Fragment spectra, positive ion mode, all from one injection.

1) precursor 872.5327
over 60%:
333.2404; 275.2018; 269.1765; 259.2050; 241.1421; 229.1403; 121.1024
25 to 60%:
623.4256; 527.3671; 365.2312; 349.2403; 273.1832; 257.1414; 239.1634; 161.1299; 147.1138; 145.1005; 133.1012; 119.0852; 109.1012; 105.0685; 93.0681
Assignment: Unassigned. tR 445 s.

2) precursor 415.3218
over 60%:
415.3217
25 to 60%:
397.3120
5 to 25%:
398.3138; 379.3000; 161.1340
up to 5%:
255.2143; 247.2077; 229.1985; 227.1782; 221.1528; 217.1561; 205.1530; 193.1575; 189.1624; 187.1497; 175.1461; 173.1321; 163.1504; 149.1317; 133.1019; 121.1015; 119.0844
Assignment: Fragment formulas: 397.3120 C27H41O2+, 379.3000 C27H39O+, 187.1497 C14H19+, 175.1461 C13H19+, 173.1321 C13H17+, 161.1340 C12H17+. Ion formula C27H43O3+; adduct and structure open. Confidence 0.96. tR 449 s.

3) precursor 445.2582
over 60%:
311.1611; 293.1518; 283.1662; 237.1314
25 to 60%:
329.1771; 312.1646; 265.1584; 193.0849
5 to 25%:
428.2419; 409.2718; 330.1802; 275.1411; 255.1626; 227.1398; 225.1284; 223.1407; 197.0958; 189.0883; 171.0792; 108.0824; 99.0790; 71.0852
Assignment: Fragment formulas: 311.1611 C20H23O3+, 283.1662 C19H23O2+, 237.1314 C10H21O6+. Ion formula C26H37O6+; adduct and structure open. Confidence 0.98. tR 451 s.

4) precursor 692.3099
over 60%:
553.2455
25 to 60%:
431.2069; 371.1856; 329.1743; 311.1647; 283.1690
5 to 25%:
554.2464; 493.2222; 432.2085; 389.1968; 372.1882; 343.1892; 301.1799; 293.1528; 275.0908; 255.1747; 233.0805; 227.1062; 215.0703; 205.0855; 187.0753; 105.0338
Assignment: Ion C38H46NO11+, likely [M+NH4]+ of C38H42O11; structure open. Confidence 0.99. tR 451 s.

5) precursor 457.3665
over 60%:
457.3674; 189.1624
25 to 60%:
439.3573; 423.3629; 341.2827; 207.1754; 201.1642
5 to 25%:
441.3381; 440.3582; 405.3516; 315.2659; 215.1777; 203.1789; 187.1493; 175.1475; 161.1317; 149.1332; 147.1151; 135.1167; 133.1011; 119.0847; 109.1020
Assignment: Peaks explained: 439.3573 C30H47O2+, 207.1754 C14H23O+, 189.1624 C14H21+. Ion formula C30H49O3+; adduct and structure open. Confidence 1.00. tR 451 s.

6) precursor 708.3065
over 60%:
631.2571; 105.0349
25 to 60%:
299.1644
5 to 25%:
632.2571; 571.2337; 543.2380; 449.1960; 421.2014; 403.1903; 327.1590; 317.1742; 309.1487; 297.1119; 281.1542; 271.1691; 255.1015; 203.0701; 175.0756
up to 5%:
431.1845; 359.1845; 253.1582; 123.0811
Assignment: Peaks explained: 631.2571 C36H39O10+, 571.2337 C34H35O8+, 327.1590 C20H23O4+, 299.1644 C19H23O3+, 281.1542 C19H21O2+, 105.0349 C7H5O+. Ion C38H46NO12+, likely [M+NH4]+ of C38H42O12; structure open. Confidence 0.97. tR 451 s.

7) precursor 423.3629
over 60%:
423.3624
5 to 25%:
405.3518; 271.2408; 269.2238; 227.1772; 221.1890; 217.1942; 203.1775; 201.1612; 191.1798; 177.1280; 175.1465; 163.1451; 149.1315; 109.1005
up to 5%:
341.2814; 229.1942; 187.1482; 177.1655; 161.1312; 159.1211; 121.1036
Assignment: Main product ions: 405.3518 C30H45+, 203.1775 C15H23+, 109.1005 C8H13+. Ion formula C30H47O+; adduct and structure open. Confidence 0.91. tR 452 s.

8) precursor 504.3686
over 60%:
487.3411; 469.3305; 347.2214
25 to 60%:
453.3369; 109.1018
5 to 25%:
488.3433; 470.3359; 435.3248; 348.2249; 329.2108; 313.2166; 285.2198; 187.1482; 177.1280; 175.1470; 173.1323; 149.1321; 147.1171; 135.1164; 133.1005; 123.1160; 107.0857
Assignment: Fragments: 487.3411 C30H47O5+, 469.3305 C30H45O4+, 347.2214 C21H31O4+, 313.2166 C21H29O2+, 123.1160 C9H15+, 109.1018 C8H13+. Ion C30H50NO5+, likely [M+NH4]+ of C30H46O5; structure open. Confidence 0.97. tR 453 s.

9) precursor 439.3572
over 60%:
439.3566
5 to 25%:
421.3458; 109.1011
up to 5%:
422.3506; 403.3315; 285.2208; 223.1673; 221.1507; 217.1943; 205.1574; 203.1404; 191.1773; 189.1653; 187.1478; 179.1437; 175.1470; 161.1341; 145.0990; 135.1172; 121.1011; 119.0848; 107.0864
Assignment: Main product ions: 421.3458 C30H45O+, 217.1943 C16H25+, 109.1011 C8H13+. Ion formula C30H47O2+; adduct and structure open. Likely class: Prenol lipids. Confidence 1.00. tR 453 s.

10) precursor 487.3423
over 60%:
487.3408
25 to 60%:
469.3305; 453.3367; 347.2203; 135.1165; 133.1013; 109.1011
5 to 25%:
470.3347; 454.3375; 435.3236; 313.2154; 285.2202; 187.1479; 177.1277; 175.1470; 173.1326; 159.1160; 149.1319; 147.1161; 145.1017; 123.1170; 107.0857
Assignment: Main product ions: 347.2203 C21H31O4+, 135.1165 C10H15+, 109.1011 C8H13+. Ion formula C30H47O5+; adduct and structure open. Confidence 1.00. tR 456 s.

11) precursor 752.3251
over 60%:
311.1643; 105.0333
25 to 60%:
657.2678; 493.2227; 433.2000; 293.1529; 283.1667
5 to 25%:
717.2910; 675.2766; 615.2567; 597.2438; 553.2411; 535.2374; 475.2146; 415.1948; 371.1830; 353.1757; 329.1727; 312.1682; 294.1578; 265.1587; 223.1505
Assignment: Fragment formulas: 311.1643 C20H23O3+, 293.1529 C20H21O2+, 105.0333 C7H5O+. Ion C40H50NO13+, likely [M+NH4]+ of C40H46O13; structure open. Confidence 0.97. tR 460 s.

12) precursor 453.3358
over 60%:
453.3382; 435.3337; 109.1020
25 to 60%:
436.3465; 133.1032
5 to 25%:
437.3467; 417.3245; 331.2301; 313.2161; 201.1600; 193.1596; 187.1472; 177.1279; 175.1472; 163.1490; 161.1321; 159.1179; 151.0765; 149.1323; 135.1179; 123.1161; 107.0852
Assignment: Ion formula C30H45O3+; adduct and structure open. Confidence 0.97. tR 462 s.

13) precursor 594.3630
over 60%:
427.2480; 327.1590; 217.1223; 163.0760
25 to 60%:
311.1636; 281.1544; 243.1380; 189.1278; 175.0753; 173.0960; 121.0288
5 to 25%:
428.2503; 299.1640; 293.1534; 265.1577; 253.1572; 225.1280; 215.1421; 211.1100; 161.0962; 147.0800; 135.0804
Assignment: Not annotated. tR 464 s.

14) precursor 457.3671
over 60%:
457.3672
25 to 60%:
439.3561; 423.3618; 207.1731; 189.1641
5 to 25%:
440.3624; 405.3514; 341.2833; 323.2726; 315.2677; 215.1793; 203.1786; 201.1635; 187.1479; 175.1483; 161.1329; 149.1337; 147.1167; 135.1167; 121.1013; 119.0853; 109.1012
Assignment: Fragment formulas: 439.3561 C30H47O2+, 207.1731 C14H23O+, 201.1635 C15H21+, 189.1641 C14H21+, 187.1479 C14H19+, 161.1329 C12H17+. Level 3: related to the [M+H-H2O]+ ion of Protopanaxatriol, CC(C)=CCCC(C)(O)C1CCC2(C)C1C(O)CC1C3(C)CCC(O)C(C)(C)C3C(O)CC12C, with -H2 (-2.0157 Da). That gives C30H49O3+. Treat the relationship as a lead only. tR 464 s.

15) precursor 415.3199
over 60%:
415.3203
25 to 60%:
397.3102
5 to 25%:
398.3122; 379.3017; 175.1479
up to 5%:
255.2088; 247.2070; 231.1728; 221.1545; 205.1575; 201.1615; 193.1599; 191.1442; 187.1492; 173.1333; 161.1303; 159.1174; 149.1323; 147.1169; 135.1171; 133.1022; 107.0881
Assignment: Assigned ions: 397.3102 C27H41O2+, 379.3017 C27H39O+. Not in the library, but it fragments like 9-acetyl-17-hydroxy-10,14-dimethyl-20-oxahexacyclo[11.9.0.0<2,10>.0<4,9>.0<14, 19>.0<19,21>]docosane (CC(=O)C12CCCCC1CC1C3CC4OC45CC(O)CCC5(C)C3CCC12C) offset by +28.0313 = +C2H4. Formula C27H42O3, [M+H]+. Treat the relationship as a lead only. tR 464 s.

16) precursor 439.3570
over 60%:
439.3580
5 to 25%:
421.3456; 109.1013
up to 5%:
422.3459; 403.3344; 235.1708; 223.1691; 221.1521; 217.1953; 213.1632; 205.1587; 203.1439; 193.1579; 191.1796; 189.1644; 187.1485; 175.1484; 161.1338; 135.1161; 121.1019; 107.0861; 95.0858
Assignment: Fragments: 421.3456 C30H45O+, 403.3344 C30H43+, 109.1013 C8H13+. Ion formula C30H47O2+; adduct and structure open. Likely class: Prenol lipids. Possibly formed in the source. Confidence 1.00. tR 465 s.

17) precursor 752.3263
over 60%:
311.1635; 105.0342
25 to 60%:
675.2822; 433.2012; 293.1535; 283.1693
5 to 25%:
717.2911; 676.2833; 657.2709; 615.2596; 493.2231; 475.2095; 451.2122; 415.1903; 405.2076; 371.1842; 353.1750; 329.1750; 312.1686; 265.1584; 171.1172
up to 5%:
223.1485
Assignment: Assigned ions: 675.2822 C38H43O11+, 311.1635 C20H23O3+, 105.0342 C7H5O+. Ion C40H50NO13+, likely [M+NH4]+ of C40H46O13; structure open. Confidence 0.98. tR 466 s.

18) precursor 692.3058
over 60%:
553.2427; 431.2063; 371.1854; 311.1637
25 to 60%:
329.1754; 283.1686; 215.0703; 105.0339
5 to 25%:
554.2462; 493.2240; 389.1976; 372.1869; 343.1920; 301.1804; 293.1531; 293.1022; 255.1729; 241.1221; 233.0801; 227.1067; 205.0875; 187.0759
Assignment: Main product ions: 553.2427 C31H37O9+, 371.1854 C22H27O5+, 311.1637 C20H23O3+. Ion C38H46NO11+, likely [M+NH4]+ of C38H42O11; structure open. Likely class: Prenol lipids. Confidence 1.00. tR 466 s.

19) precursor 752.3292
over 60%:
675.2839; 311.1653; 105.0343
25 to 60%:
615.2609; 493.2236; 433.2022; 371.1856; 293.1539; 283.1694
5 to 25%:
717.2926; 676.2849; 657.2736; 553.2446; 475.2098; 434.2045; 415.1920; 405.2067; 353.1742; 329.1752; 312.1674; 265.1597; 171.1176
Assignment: Assigned ions: 675.2839 C38H43O11+, 311.1653 C20H23O3+, 293.1539 C20H21O2+, 105.0343 C7H5O+. Ion C40H50NO13+, likely [M+NH4]+ of C40H46O13; structure open. Confidence 0.99. tR 468 s.

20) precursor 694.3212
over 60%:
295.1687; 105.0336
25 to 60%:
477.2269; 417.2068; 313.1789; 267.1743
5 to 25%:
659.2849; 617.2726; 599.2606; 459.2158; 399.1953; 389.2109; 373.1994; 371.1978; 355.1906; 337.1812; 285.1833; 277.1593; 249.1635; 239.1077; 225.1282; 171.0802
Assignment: Main product ions: 617.2726 C36H41O9+, 313.1789 C20H25O3+, 295.1687 C20H23O2+, 267.1743 C19H23O+, 249.1635 C19H21+, 105.0336 C7H5O+. Ion C38H48NO11+, likely [M+NH4]+ of C38H44O11; structure open. Confidence 0.96. tR 472 s.

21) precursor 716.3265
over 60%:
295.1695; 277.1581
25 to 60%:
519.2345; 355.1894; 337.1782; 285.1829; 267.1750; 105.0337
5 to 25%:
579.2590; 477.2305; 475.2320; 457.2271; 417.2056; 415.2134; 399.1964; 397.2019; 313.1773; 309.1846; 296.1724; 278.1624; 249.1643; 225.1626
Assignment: Main product ions: 355.1894 C22H27O4+, 337.1782 C22H25O3+, 295.1695 C20H23O2+, 277.1581 C20H21O+, 267.1750 C19H23O+, 105.0337 C7H5O+. Ion C37H50NO13+, likely [M+NH4]+ of C37H46O13; structure open. Confidence 0.98. tR 473 s.

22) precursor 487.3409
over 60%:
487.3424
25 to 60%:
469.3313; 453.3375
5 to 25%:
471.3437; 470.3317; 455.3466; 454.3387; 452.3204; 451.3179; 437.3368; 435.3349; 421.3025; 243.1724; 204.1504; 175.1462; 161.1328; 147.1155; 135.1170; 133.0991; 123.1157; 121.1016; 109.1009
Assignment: Main product ions: 469.3313 C30H45O4+, 451.3179 C30H43O3+, 135.1170 C10H15+, 109.1009 C8H13+. Ion formula C30H47O5+; adduct and structure open. Confidence 0.94. tR 474 s.

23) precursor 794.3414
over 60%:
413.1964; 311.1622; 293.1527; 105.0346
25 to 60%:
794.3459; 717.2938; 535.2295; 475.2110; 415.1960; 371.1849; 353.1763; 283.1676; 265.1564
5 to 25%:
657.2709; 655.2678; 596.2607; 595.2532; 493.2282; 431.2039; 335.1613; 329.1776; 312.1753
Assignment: Fragment formulas: 371.1849 C22H27O5+, 311.1622 C20H23O3+, 293.1527 C20H21O2+, 283.1676 C19H23O2+, 265.1564 C19H21O+, 105.0346 C7H5O+. Ion formula C42H52NO14+; adduct and structure open. Confidence 0.99. tR 479 s.

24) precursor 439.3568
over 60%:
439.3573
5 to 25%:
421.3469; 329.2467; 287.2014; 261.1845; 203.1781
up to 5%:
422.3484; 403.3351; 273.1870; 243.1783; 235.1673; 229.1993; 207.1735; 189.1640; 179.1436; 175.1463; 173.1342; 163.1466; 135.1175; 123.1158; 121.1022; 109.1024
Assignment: Assigned ions: 421.3469 C30H45O+, 329.2467 C22H33O2+, 287.2014 C19H27O2+, 261.1845 C17H25O2+, 203.1781 C15H23+, 175.1463 C13H19+. Ion formula C30H47O2+; adduct and structure open. Confidence 1.00. tR 480 s.

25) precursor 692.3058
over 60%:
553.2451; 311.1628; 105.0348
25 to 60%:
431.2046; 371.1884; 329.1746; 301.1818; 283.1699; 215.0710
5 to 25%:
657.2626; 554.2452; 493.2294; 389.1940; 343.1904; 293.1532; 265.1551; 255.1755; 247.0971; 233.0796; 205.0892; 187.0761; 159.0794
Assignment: Main product ions: 553.2451 C31H37O9+, 311.1628 C20H23O3+, 105.0348 C7H5O+. Ion formula C38H46NO11+; adduct and structure open. Likely class: Prenol lipids. Confidence 1.00. tR 481 s.

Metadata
Organism or sample type: Euphorbia cyparissias
Instrument: Maxis II q-TOF
Preparation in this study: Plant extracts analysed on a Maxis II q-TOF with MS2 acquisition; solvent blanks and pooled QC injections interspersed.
Title: Various plant parts
Tags: Euphorbia, LC-MS
